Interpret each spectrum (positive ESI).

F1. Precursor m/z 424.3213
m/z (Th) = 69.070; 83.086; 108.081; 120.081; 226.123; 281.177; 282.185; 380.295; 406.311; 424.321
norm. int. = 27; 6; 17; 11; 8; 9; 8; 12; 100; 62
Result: Composition C28H42NO2+; not identified further. Elutes at 6.7 min.
Assigned peaks: m/z 69.070 C5H9+ | m/z 83.086 C6H11+ | m/z 108.081 C7H10N+ | m/z 120.081 C8H10N+ | m/z 226.123 C15H16NO+ loss of C13H26O | m/z 282.185 C19H24NO+ loss of C9H18O | m/z 380.295 C26H38NO+ loss of C2H4O | m/z 406.311 C28H40NO+ loss of H2O | m/z 424.321 C28H42NO2+ (precursor)

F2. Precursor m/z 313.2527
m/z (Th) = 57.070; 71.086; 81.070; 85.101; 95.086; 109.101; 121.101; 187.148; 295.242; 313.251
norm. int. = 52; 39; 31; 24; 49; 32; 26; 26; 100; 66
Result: Composition C22H33O+; not identified further. Class: Steroids and steroid derivatives. Elutes at 6.7 min.
Assigned peaks: m/z 57.070 C4H9+ | m/z 71.086 C5H11+ | m/z 81.070 C6H9+ | m/z 85.101 C6H13+ | m/z 95.086 C7H11+ | m/z 109.101 C8H13+ | m/z 187.148 C14H19+ loss of C8H14O | m/z 295.242 C22H31+ loss of H2O | m/z 313.251 C22H33O+ (precursor)

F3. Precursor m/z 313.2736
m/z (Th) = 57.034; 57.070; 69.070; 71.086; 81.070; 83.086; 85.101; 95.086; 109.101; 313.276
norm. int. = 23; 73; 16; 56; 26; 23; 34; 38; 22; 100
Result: No confident match or formula. Elutes at 6.7 min.

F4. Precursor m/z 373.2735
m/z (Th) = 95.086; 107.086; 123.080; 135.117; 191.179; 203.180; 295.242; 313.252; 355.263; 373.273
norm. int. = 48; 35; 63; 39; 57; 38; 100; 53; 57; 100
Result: Composition C24H37O3+; not identified further. Elutes at 6.8 min.
Assigned peaks: m/z 95.086 C7H11+ | m/z 107.086 C8H11+ | m/z 123.080 C8H11O+ | m/z 191.179 C14H23+ loss of C10H14O3 | m/z 203.180 C15H23+ loss of C9H14O3 | m/z 295.242 C22H31+ loss of C2H6O3 | m/z 313.252 C22H33O+ loss of C2H4O2 | m/z 355.263 C24H35O2+ loss of H2O | m/z 373.273 C24H37O3+ (precursor)

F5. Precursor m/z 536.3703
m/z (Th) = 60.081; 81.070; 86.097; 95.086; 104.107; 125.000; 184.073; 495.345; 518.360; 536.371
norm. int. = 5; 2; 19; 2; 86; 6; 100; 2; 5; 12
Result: Fragments are those of a lysophosphatidylcholine. Mass fits LPC 19:1, C27H54NO7P, as [M+H]+. Double-bond position and branching are not determined. Elutes at 6.8 min.
Assigned peaks: m/z 60.081 C3H10N+ | m/z 86.097 C5H12N+ | m/z 104.107 C5H14NO+ | m/z 125.000 C2H6O4P+ | m/z 184.073 C5H15NO4P+ | m/z 518.360 C27H53NO6P+ loss of H2O | m/z 536.371 C27H55NO7P+ (precursor)

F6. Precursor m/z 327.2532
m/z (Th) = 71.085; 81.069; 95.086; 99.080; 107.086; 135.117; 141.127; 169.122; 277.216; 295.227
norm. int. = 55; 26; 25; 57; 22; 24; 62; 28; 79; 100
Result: Likely formula C19H34O4 ([M+H]+, ion C19H35O4+). Class: Fatty Acyls. Elutes at 6.8 min.
Structure candidates for C19H34O4 [M+H]+, most likely first: CCCCCC(=O)CCCC(=O)CCCCCCCC(=O)OC (in silico) (0.12) | none of these (0.88)
Assigned peaks: m/z 71.085 C5H11+ | m/z 81.069 C6H9+ | m/z 95.086 C7H11+ | m/z 99.080 C6H11O+ | m/z 107.086 C8H11+ | m/z 141.127 C9H17O+ loss of C10H18O3 | m/z 169.122 C10H17O2+ loss of C9H18O2 | m/z 277.216 C18H29O2+ loss of CH6O2 | m/z 295.227 C18H31O3+ loss of CH4O

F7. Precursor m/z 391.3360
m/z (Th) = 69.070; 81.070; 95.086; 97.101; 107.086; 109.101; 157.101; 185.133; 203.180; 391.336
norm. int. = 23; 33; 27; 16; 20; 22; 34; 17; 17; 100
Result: Composition C29H43+; not identified further. Another ion of the same compound would help confirm this. Elutes at 6.9 min.
Assigned peaks: m/z 69.070 C5H9+ | m/z 81.070 C6H9+ | m/z 95.086 C7H11+ | m/z 97.101 C7H13+ | m/z 107.086 C8H11+ | m/z 109.101 C8H13+ | m/z 157.101 C12H13+ | m/z 185.133 C14H17+ | m/z 203.180 C15H23+ loss of C14H20 | m/z 391.336 C29H43+ (precursor)

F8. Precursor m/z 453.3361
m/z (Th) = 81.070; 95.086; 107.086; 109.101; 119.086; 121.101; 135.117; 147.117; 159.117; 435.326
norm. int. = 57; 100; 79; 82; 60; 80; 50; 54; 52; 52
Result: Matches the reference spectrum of enoxolone. Formula C30H46O4, ion [M+H-H2O]+, structure CC1(C(=O)O)CCC2(C)CCC3(C)C(=CC(=O)C4C5(C)CCC(O)C(C)(C)C5CCC43C)C2C1. Stereochemistry is not determined. Class: Lipids and lipid-like molecules / Prenol lipids. Elutes at 6.9 min.
Assigned peaks: m/z 81.070 C6H9+ | m/z 95.086 C7H11+ | m/z 107.086 C8H11+ | m/z 109.101 C8H13+ | m/z 119.086 C9H11+ | m/z 435.326 C30H43O2+ loss of H2O

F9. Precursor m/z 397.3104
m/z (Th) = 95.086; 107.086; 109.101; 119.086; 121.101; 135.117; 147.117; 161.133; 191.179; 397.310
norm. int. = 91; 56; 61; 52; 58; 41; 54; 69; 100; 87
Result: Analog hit: Trametenolic acid | CC(C)=CCCC(C(=O)O)C1CCC2(C)C3=C(CCC12C)C1(C)CCC(O)C(C)(C)C1CC3 | [M+H-H2O]+ | delta -42.0470 | -C3H6. Ion formula C27H41O2+. Treat the relationship as a lead only. Elutes at 6.9 min.
Assigned peaks: m/z 95.086 C7H11+ | m/z 107.086 C8H11+ | m/z 109.101 C8H13+ | m/z 119.086 C9H11+ | m/z 191.179 C14H23+ | m/z 397.310 C27H41O2+ (precursor)

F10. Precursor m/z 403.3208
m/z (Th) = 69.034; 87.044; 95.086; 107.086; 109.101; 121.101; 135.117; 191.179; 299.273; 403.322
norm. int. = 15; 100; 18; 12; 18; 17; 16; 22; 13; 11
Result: Composition C26H43O3+; not identified further. Elutes at 6.9 min.
Assigned peaks: m/z 69.034 C4H5O+ | m/z 87.044 C4H7O2+ | m/z 95.086 C7H11+ | m/z 107.086 C8H11+ | m/z 109.101 C8H13+ | m/z 191.179 C14H23+ | m/z 299.273 C22H35+ loss of C4H8O3 | m/z 403.322 C26H43O3+ (precursor)

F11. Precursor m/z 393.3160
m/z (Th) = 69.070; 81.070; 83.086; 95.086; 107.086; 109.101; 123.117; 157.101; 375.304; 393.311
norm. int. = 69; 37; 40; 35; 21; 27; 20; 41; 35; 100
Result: Unknown. Elutes at 6.9 min.

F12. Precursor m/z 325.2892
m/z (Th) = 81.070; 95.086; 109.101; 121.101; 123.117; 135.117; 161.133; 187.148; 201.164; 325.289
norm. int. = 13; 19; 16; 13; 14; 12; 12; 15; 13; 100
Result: Composition C24H37+; not identified further. Elutes at 6.9 min.
Assigned peaks: m/z 81.070 C6H9+ | m/z 95.086 C7H11+ | m/z 109.101 C8H13+ | m/z 187.148 C14H19+ loss of C10H18 | m/z 201.164 C15H21+ loss of C9H16 | m/z 325.289 C24H37+ (precursor)

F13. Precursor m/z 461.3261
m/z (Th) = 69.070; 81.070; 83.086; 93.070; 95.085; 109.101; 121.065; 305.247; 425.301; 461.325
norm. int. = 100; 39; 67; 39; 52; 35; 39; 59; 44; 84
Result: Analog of Ergosterol peroxide (CC(C)C(C)C=CC(C)C1CCC2C1(C)CCC1C23C=CC2(CC(O)CCC12C)OO3); mass difference +31.9898, +O2. That gives C28H44O5 ([M+H]+). Treat the relationship as a lead only. Elutes at 7.0 min.
Assigned peaks: m/z 69.070 C5H9+ | m/z 81.070 C6H9+ | m/z 83.086 C6H11+ | m/z 93.070 C7H9+ | m/z 95.085 C7H11+ | m/z 109.101 C8H13+ | m/z 121.065 C8H9O+ | m/z 461.325 C28H45O5+ (precursor)

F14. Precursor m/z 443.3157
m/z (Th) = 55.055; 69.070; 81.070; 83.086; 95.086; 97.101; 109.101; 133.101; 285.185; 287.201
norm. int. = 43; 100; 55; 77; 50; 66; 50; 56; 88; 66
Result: Best ion formula, uncertain: C28H43O4+. Elutes at 7.0 min.
Assigned peaks: m/z 55.055 C4H7+ | m/z 69.070 C5H9+ | m/z 81.070 C6H9+ | m/z 83.086 C6H11+ | m/z 95.086 C7H11+ | m/z 97.101 C7H13+ | m/z 109.101 C8H13+ | m/z 285.185 C19H25O2+ loss of C9H18O2 | m/z 287.201 C19H27O2+ loss of C9H16O2

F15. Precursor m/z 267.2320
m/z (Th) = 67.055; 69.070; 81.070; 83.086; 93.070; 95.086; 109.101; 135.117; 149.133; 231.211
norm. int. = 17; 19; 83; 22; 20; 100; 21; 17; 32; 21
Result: Composition C17H31O2+; not identified further. Elutes at 7.0 min.
Assigned peaks: m/z 67.055 C5H7+ | m/z 69.070 C5H9+ loss of C12H22O2 | m/z 81.070 C6H9+ loss of C11H22O2 | m/z 83.086 C6H11+ loss of C11H20O2 | m/z 93.070 C7H9+ loss of C10H22O2 | m/z 95.086 C7H11+ loss of C10H20O2 | m/z 109.101 C8H13+ loss of C9H18O2 | m/z 231.211 C17H27+ loss of 2 H2O

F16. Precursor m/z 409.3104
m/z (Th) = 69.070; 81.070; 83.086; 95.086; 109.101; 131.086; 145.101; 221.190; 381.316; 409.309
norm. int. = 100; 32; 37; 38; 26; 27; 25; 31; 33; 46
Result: Best ion formula, uncertain: C28H41O2+. Elutes at 7.0 min.
Assigned peaks: m/z 69.070 C5H9+ | m/z 81.070 C6H9+ | m/z 83.086 C6H11+ | m/z 95.086 C7H11+ | m/z 109.101 C8H13+ | m/z 221.190 C15H25O+ loss of C13H16O | m/z 381.316 C27H41O+ loss of CO | m/z 409.309 C28H41O2+ (precursor)

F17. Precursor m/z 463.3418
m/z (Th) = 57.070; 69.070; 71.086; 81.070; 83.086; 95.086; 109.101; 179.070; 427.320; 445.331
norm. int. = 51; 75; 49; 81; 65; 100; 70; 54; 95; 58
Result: Composition C28H47O5+; not identified further. Elutes at 7.0 min.
Assigned peaks: m/z 57.070 C4H9+ | m/z 69.070 C5H9+ | m/z 71.086 C5H11+ | m/z 81.070 C6H9+ | m/z 83.086 C6H11+ | m/z 95.086 C7H11+ | m/z 109.101 C8H13+ | m/z 179.070 C10H11O3+ | m/z 427.320 C28H43O3+ loss of 2 H2O | m/z 445.331 C28H45O4+ loss of H2O

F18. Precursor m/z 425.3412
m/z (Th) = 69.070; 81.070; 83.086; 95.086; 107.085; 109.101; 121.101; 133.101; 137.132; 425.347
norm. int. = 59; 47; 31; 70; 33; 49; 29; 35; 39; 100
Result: No annotation. Elutes at 7.0 min.

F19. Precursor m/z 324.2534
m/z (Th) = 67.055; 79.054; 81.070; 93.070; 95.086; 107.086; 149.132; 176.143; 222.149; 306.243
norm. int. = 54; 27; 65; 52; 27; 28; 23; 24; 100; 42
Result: Likely formula C19H33NO3 ([M+H]+, ion C19H34NO3+). Elutes at 7.1 min.
Assigned peaks: m/z 67.055 C5H7+ | m/z 79.054 C6H7+ | m/z 81.070 C6H9+ | m/z 93.070 C7H9+ | m/z 95.086 C7H11+ | m/z 107.086 C8H11+ | m/z 176.143 C12H18N+ loss of C7H16O3 | m/z 222.149 C13H20NO2+ loss of C6H14O | m/z 306.243 C19H32NO2+ loss of H2O

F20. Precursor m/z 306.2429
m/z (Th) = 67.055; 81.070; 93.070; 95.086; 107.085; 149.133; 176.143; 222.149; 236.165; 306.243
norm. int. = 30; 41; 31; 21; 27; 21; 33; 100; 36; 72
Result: Best ion formula, uncertain: C19H32NO2+. Another ion of the same compound would help confirm this. Elutes at 7.1 min.
Assigned peaks: m/z 67.055 C5H7+ | m/z 81.070 C6H9+ | m/z 93.070 C7H9+ | m/z 95.086 C7H11+ | m/z 107.085 C8H11+ loss of C11H21NO2 | m/z 176.143 C12H18N+ loss of C7H14O2 | m/z 222.149 C13H20NO2+ loss of C6H12 | m/z 236.165 C14H22NO2+ loss of C5H10 | m/z 306.243 C19H32NO2+ (precursor)

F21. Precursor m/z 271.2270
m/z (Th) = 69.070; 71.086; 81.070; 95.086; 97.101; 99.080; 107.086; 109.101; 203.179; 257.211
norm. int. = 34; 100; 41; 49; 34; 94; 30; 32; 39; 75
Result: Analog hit: FA 18:1;O2 | [M+H-H2O]+ | delta -26.0157 | -C2H2. Ion formula C16H31O3+. The formula is firmer than the structure. Elutes at 7.1 min.
Assigned peaks: m/z 69.070 C5H9+ | m/z 71.086 C5H11+ | m/z 81.070 C6H9+ loss of C10H22O3 | m/z 95.086 C7H11+ loss of C9H20O3 | m/z 97.101 C7H13+ loss of C9H18O3 | m/z 99.080 C6H11O+ loss of C10H20O2 | m/z 107.086 C8H11+ loss of C8H20O3 | m/z 109.101 C8H13+ loss of C8H18O3

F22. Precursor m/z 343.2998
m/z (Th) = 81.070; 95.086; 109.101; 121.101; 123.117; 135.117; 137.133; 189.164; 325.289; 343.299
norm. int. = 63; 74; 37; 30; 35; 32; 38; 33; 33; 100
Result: Composition C24H39O+; not identified further. Class: Steroids and steroid derivatives. Elutes at 7.1 min.
Assigned peaks: m/z 81.070 C6H9+ | m/z 95.086 C7H11+ | m/z 109.101 C8H13+ | m/z 137.133 C10H17+ | m/z 189.164 C14H21+ loss of C10H18O | m/z 325.289 C24H37+ loss of H2O | m/z 343.299 C24H39O+ (precursor)

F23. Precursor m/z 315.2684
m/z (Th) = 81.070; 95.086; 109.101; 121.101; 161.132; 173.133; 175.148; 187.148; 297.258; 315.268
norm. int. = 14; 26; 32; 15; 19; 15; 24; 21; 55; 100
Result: Composition C22H35O+; not identified further. Class: Steroids and steroid derivatives. Elutes at 7.2 min.
Structure candidates, most likely first: Ganaxolone, CC(=O)C1CCC2C3CCC4CC(C)(O)CCC4(C)C3CCC12C as [M+H-H2O]+ (0.22) | CC(=O)C1CCC2C3CC=C4CC(C)CCC4(C)C3CCC12C as [M+H]+ (0.19) | CC(=O)C1CCC2C1(C)CCC1C3(C)CCC(O)CC3CCC12C as [M+H-H2O]+ (0.07) | CC=C1CCC2C3CCC4CC(C)(O)CCC4(C)C3CC(O)C12C as [M+H-H2O]+ (0.07) | CC(CO)C1CCC2C3CC=C4CC(O)CCC4(C)C3CCC12C as [M+H-H2O]+ (0.07) | none of these (0.38)
Assigned peaks: m/z 81.070 C6H9+ | m/z 95.086 C7H11+ | m/z 109.101 C8H13+ | m/z 173.133 C13H17+ loss of C9H18O | m/z 175.148 C13H19+ loss of C9H16O | m/z 187.148 C14H19+ loss of C8H16O | m/z 297.258 C22H33+ loss of H2O | m/z 315.268 C22H35O+ (precursor)

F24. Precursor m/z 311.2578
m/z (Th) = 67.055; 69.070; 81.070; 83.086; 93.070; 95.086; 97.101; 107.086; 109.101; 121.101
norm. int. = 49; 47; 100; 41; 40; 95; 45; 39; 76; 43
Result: Unassigned. Elutes at 7.2 min.

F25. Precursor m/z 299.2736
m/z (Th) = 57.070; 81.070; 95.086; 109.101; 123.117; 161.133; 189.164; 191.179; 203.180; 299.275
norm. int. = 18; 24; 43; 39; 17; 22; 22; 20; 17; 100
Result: Composition C22H35+; not identified further. Elutes at 7.2 min.
Assigned peaks: m/z 57.070 C4H9+ | m/z 81.070 C6H9+ | m/z 95.086 C7H11+ | m/z 109.101 C8H13+ loss of C14H22 | m/z 189.164 C14H21+ loss of C8H14 | m/z 191.179 C14H23+ loss of C8H12 | m/z 203.180 C15H23+ loss of C7H12 | m/z 299.275 C22H35+ (precursor)

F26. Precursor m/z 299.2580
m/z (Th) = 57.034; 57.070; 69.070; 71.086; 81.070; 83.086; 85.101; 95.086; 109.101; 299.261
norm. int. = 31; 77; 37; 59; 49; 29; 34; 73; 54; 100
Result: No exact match. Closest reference: MG 12:0 ([M+H-H2O]+ 257.2111), shifted by +42.0470 (+C3H6). That gives C18H35O3+. Likely change: C3H6 more (longer chain). The formula is firmer than the structure. Elutes at 7.2 min.
Assigned peaks: m/z 57.034 C3H5O+ | m/z 57.070 C4H9+ | m/z 69.070 C5H9+ | m/z 71.086 C5H11+ | m/z 81.070 C6H9+ | m/z 83.086 C6H11+ | m/z 85.101 C6H13+ | m/z 95.086 C7H11+ | m/z 109.101 C8H13+ loss of C10H22O3 | m/z 299.261 C18H35O3+ (precursor)

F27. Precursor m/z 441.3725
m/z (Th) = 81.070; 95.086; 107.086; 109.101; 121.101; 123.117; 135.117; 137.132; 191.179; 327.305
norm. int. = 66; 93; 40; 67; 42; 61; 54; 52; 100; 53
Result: C30H48O2, [M+H]+: 22-Hydoxy-2-hopen-1-one or an isomer (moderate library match). CC(C)(O)C1CCC2(C)C1CCC1(C)C2CCC2C3(C)C(=O)C=CC(C)(C)C3CCC21C. Elutes at 7.2 min.
Assigned peaks: m/z 81.070 C6H9+ | m/z 95.086 C7H11+ | m/z 107.086 C8H11+ | m/z 109.101 C8H13+ | m/z 137.132 C10H17+ | m/z 191.179 C14H23+

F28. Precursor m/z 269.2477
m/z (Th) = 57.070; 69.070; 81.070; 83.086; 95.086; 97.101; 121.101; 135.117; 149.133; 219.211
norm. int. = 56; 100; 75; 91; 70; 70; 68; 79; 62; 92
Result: Composition C17H33O2+; not identified further. Class: Fatty Acyls. Elutes at 7.2 min.
Structure candidates for C17H34O3 [M+H-H2O]+, most likely first: methyl 7-hydroxyhexadecanoate, CCCCCCCCCC(O)CCCCCC(=O)OC (0.07) | methyl 10-hydroxyhexadecanoate, CCCCCCC(O)CCCCCCCCC(=O)OC (0.07) | methyl 8-hydroxyhexadecanoate, CCCCCCCCC(O)CCCCCCC(=O)OC (0.06) | methyl 6-hydroxyhexadecanoate, CCCCCCCCCCC(O)CCCCC(=O)OC (0.05) | methyl 9-hydroxyhexadecanoate, CCCCCCCC(O)CCCCCCCC(=O)OC (0.03) | none of these (0.72)
Assigned peaks: m/z 57.070 C4H9+ | m/z 69.070 C5H9+ | m/z 81.070 C6H9+ loss of C11H24O2 | m/z 83.086 C6H11+ loss of C11H22O2 | m/z 95.086 C7H11+ loss of C10H22O2 | m/z 97.101 C7H13+ loss of C10H20O2 | m/z 219.211 C16H27+ loss of CH6O2

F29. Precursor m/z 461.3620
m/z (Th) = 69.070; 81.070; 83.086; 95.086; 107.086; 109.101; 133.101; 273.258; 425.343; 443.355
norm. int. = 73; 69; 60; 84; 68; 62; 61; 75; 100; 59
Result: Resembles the [M+H-H2O]+ spectrum of Panaxatriol (CC1(C)CCCC(C)(C2CCC3(C)C2C(O)CC2C4(C)CCC(O)C(C)(C)C4C(O)CC23C)O1, m/z 459.3833); the precursor differs by +O -CH2. That gives C29H49O4+. Treat the relationship as a lead only. Elutes at 7.2 min.
Assigned peaks: m/z 69.070 C5H9+ | m/z 81.070 C6H9+ | m/z 83.086 C6H11+ | m/z 95.086 C7H11+ | m/z 107.086 C8H11+ | m/z 109.101 C8H13+ | m/z 425.343 C29H45O2+ loss of 2 H2O

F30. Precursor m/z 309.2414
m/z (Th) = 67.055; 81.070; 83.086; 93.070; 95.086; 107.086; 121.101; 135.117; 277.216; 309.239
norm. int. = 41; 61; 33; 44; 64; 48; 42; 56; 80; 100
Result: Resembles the [M+H]+ spectrum of FA 18:2;O (m/z 297.2424); the precursor differs by +C. So [M+H]+ of C19H32O3. The scaffold is a hypothesis. Elutes at 7.3 min.
Assigned peaks: m/z 67.055 C5H7+ | m/z 81.070 C6H9+ | m/z 83.086 C6H11+ | m/z 93.070 C7H9+ | m/z 95.086 C7H11+ | m/z 107.086 C8H11+ | m/z 309.239 C19H33O3+ (precursor)

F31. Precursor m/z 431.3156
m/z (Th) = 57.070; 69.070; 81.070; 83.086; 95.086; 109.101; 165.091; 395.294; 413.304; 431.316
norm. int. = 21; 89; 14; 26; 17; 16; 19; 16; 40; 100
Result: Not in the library, but it fragments like Ergosterol peroxide (CC(C)C(C)C=CC(C)C1CCC2C1(C)CCC1C23C=CC2(CC(O)CCC12C)OO3) offset by +1.9793 = +O -CH2. Formula C27H42O4, [M+H]+. The scaffold is a hypothesis. Elutes at 7.3 min.
Assigned peaks: m/z 57.070 C4H9+ | m/z 69.070 C5H9+ | m/z 81.070 C6H9+ | m/z 83.086 C6H11+ | m/z 95.086 C7H11+ | m/z 109.101 C8H13+ | m/z 395.294 C27H39O2+ loss of 2 H2O | m/z 413.304 C27H41O3+ loss of H2O | m/z 431.316 C27H43O4+ (precursor)

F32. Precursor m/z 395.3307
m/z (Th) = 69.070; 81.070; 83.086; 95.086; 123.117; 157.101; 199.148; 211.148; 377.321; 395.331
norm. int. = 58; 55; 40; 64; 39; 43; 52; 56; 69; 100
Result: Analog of Ergosterol (CC(C)C(C)C=CC(C)C1CCC2C3=CC=C4CC(O)CCC4(C)C3CCC21C); mass difference -2.0157, -H2. So [M+H]+ of C28H42O. Reads as two fewer hydrogens (one more ring or double bond). Treat the relationship as a lead only. Elutes at 7.3 min.
Assigned peaks: m/z 69.070 C5H9+ | m/z 81.070 C6H9+ | m/z 83.086 C6H11+ | m/z 95.086 C7H11+ | m/z 157.101 C12H13+ | m/z 199.148 C15H19+ loss of C13H24O | m/z 211.148 C16H19+ loss of C12H24O | m/z 377.321 C28H41+ loss of H2O | m/z 395.331 C28H43O+ (precursor)

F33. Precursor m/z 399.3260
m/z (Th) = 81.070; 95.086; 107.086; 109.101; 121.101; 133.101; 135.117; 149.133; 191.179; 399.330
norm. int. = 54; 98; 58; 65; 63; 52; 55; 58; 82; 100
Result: Level 3: related to the [M+H-H2O]+ ion of 24(S)-hydroxycholesterol, CC(C)C(O)CCC(C)C1CCC2C3CC=C4CC(O)CCC4(C)C3CCC12C, with +O -H2 (+13.9793 Da). That gives C27H43O2+. Most simply CH2 oxidized to a carbonyl, position undetermined. Treat the relationship as a lead only. Elutes at 7.3 min.
Assigned peaks: m/z 81.070 C6H9+ | m/z 95.086 C7H11+ | m/z 107.086 C8H11+ | m/z 109.101 C8H13+ | m/z 191.179 C14H23+ | m/z 399.330 C27H43O2+ (precursor)

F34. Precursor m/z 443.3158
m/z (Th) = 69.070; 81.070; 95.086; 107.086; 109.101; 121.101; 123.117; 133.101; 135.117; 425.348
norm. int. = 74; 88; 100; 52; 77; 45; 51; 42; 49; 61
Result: Composition C28H43O4+; not identified further. Another ion of the same compound would help confirm this. Elutes at 7.3 min.
Assigned peaks: m/z 69.070 C5H9+ | m/z 81.070 C6H9+ | m/z 95.086 C7H11+ | m/z 107.086 C8H11+ | m/z 109.101 C8H13+

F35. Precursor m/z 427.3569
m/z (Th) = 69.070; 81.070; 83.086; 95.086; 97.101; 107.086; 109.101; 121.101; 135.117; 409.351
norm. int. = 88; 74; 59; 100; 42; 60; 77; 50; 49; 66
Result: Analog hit: Protopanaxadiol | CC(C)=CCCC(C)(O)C1CCC2(C)C1C(O)CC1C3(C)CCC(O)C(C)(C)C3CCC12C | [M+H-H2O]+ | delta -16.0313 | -CH4. Ion formula C29H47O2+. Treat the relationship as a lead only. Elutes at 7.4 min.
Assigned peaks: m/z 69.070 C5H9+ | m/z 81.070 C6H9+ | m/z 83.086 C6H11+ | m/z 95.086 C7H11+ | m/z 97.101 C7H13+ | m/z 107.086 C8H11+ | m/z 109.101 C8H13+

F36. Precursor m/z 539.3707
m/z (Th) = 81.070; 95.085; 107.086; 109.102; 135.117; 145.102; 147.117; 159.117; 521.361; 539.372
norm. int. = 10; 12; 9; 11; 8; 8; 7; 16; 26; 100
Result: Likely formula C32H52O5 ([M+Na]+, ion C32H52NaO5+). Elutes at 7.4 min.
Assigned peaks: m/z 81.070 C6H9+ | m/z 95.085 C7H11+ | m/z 107.086 C8H11+ | m/z 109.102 C8H13+ | m/z 521.361 C32H50NaO4+ loss of H2O | m/z 539.372 C32H52NaO5+ (precursor)

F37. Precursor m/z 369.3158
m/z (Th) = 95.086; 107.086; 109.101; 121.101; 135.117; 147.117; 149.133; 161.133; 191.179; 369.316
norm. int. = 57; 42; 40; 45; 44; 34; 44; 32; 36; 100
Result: Level 3: related to the [M+H-H2O]+ ion of 24(S)-hydroxycholesterol, CC(C)C(O)CCC(C)C1CCC2C3CC=C4CC(O)CCC4(C)C3CCC12C, with -CH4 (-16.0313 Da). That gives C26H41O+. Elutes at 7.4 min.
Assigned peaks: m/z 95.086 C7H11+ | m/z 107.086 C8H11+ | m/z 109.101 C8H13+ | m/z 191.179 C14H23+ loss of C12H18O | m/z 369.316 C26H41O+ (precursor)

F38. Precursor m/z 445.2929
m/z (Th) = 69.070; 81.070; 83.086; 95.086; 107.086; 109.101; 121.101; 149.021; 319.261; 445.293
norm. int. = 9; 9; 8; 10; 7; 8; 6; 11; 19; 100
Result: Best ion formula, uncertain: C25H42NaO5+. Another ion of the same compound would help confirm this. Elutes at 7.5 min.
Assigned peaks: m/z 69.070 C5H9+ | m/z 81.070 C6H9+ | m/z 83.086 C6H11+ | m/z 95.086 C7H11+ | m/z 107.086 C8H11+ | m/z 109.101 C8H13+ | m/z 149.021 C6H6NaO3+ | m/z 319.261 C19H36NaO2+ loss of C6H6O3 | m/z 445.293 C25H42NaO5+ (precursor)

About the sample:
Source given for the study: environmental samples
Instrument: Q Exactive
Method: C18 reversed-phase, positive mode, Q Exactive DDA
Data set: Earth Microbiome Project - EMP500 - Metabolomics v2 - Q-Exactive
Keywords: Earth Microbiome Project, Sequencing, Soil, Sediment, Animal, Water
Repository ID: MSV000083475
